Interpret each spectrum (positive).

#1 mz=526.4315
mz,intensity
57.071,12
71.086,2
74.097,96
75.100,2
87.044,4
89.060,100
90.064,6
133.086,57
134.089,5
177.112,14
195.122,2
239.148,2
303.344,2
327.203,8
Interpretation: Ion formula C27H60NO8+; adduct and structure open. tR 654 s.
Fragment ions: 57.071 C4H9+

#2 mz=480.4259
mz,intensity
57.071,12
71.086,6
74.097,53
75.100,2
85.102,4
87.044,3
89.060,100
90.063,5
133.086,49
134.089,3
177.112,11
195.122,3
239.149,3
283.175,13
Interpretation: Ion formula C26H58NO6+; adduct and structure open. tR 638 s.
Fragment ions: 57.071 C4H9+ | 71.086 C5H11+

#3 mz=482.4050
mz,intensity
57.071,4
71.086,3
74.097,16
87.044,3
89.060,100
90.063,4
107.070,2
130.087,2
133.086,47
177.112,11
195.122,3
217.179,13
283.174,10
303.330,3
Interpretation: Likely formula C25H52O7 ([M+NH4]+, ion C25H56NO7+). tR 667 s.
Chance of each structure for C25H52O7 [M+NH4]+: CCCCCCCCCCCCCOCCOCCOCCOCCOCCOCCO (0.21) | CCCCCCCCCCCC(C)OCCOCCOCCOCCOCCOCCO (in silico) (0.12) | CC(C)CCCCCCCCCCOCCOCCOCCOCCOCCOCCO (0.03) | something else (0.64)

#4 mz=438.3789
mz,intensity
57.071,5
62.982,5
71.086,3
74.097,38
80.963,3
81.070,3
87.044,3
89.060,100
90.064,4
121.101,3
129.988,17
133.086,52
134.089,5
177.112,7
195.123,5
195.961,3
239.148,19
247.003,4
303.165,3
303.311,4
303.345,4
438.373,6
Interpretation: Ion formula C23H52NO6+; adduct and structure open. Class: Organooxygen compounds. tR 666 s.
Fragment ions: 57.071 C4H9+ | 195.123 C8H19O5+ | 239.148 C10H23O6+

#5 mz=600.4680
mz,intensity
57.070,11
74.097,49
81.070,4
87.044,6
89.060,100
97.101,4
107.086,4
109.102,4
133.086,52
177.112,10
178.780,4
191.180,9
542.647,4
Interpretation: Ion formula C30H66NO10+; adduct and structure open. tR 678 s.
Fragment ions: 57.070 C4H9+ | 87.044 C4H7O2+ | 89.060 C4H9O2+ | 107.086 C8H11+ | 177.112 C8H17O4+ | 191.180 C14H23+

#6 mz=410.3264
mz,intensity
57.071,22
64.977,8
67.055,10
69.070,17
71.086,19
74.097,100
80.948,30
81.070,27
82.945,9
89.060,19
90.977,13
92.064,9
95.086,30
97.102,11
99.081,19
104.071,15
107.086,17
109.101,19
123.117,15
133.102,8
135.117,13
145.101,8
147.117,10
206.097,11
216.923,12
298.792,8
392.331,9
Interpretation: Ion formula C24H44NO4+; adduct and structure open. tR 626 s.
Fragment ions: 57.071 C4H9+ | 67.055 C5H7+ | 69.070 C5H9+ | 71.086 C5H11+ | 81.070 C6H9+ | 95.086 C7H11+ | 97.102 C7H13+ | 99.081 C6H11O+ | 107.086 C8H11+ | 109.101 C8H13+ | 123.117 C9H15+ | 135.117 C10H15+ | 145.101 C11H13+ | 147.117 C11H15+

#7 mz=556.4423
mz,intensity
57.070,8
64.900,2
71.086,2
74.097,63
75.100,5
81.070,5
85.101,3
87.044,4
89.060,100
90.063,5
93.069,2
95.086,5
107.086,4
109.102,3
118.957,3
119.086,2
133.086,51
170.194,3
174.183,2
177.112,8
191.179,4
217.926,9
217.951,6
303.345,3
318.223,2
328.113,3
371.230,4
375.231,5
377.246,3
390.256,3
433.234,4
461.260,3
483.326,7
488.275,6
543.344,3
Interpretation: Ion formula C28H62NO9+; adduct and structure open. Class: Organooxygen compounds. tR 638 s.
Fragment ions: 57.070 C4H9+ | 81.070 C6H9+ | 89.060 C4H9O2+ | 95.086 C7H11+ | 107.086 C8H11+ | 177.112 C8H17O4+

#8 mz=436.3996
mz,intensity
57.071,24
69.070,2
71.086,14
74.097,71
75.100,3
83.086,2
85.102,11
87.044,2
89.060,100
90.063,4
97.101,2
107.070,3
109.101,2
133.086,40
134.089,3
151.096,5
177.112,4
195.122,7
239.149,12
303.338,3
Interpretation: Ion formula C24H54NO5+; adduct and structure open. Class: Organooxygen compounds. tR 638 s.
Fragment ions: 57.071 C4H9+ | 71.086 C5H11+ | 85.102 C6H13+ | 151.096 C6H15O4+ | 195.122 C8H19O5+

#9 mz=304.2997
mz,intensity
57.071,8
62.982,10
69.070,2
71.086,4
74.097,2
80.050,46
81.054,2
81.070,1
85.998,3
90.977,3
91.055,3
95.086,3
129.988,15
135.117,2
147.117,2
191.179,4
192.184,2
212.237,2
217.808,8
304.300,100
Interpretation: Cetylpyridinium, CCCCCCCCCCCCCCCC[n+]1ccccc1 or a close isomer (C21H38N, [M]+). tR 651 s.
Chance of each structure for C21H38N [M]+: Cetylpyridinium, CCCCCCCCCCCCCCCC[n+]1ccccc1 (0.90) | something else (0.10)
Fragment ions: 57.071 C4H9+ | 69.070 C5H9+ | 71.086 C5H11+ | 74.097 C4H12N+ | 80.050 C5H6N+ | 91.055 C7H7+ | 95.086 C7H11+ | 191.179 C14H23+ | 212.237 C14H30N+ (C7H8 lost) | 304.300 C21H38N+ precursor

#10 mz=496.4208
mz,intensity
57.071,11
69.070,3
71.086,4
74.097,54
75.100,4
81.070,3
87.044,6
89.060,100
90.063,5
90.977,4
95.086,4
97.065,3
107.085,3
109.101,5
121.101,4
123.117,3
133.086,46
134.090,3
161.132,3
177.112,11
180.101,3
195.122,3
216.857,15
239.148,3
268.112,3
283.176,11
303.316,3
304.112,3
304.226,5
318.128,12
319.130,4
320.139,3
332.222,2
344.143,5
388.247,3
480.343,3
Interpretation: Ion formula C26H58NO7+; adduct and structure open. tR 631 s.
Fragment ions: 57.071 C4H9+ | 71.086 C5H11+ | 87.044 C4H7O2+ | 95.086 C7H11+ | 109.101 C8H13+ | 283.176 C12H27O7+

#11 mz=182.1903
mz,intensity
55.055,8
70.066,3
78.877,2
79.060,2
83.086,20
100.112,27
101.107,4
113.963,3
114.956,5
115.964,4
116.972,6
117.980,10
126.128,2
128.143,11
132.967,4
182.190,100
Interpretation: Ion formula C12H24N+; adduct and structure open. tR 677 s.
Fragment ions: 55.055 C4H7+ | 70.066 C4H8N+ | 83.086 C6H11+ (C6H13N lost) | 100.112 C6H14N+ (C6H10 lost) | 126.128 C8H16N+ (C4H8 lost) | 128.143 C8H18N+ (C4H6 lost) | 182.190 C12H24N+ precursor

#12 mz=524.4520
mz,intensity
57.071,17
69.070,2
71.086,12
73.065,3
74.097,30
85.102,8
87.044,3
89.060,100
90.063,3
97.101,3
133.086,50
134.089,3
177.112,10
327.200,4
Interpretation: Ion formula C28H62NO7+; adduct and structure open. tR 637 s.
Fragment ions: 57.071 C4H9+ | 71.086 C5H11+ | 85.102 C6H13+

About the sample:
Source given for the study: environmental samples
Acquired on: Q Exactive HF
Preparation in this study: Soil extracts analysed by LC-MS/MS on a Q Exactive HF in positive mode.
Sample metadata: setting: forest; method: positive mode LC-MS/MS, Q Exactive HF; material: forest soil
Study: Tuebingen Forest Soil Meta-Metabolome
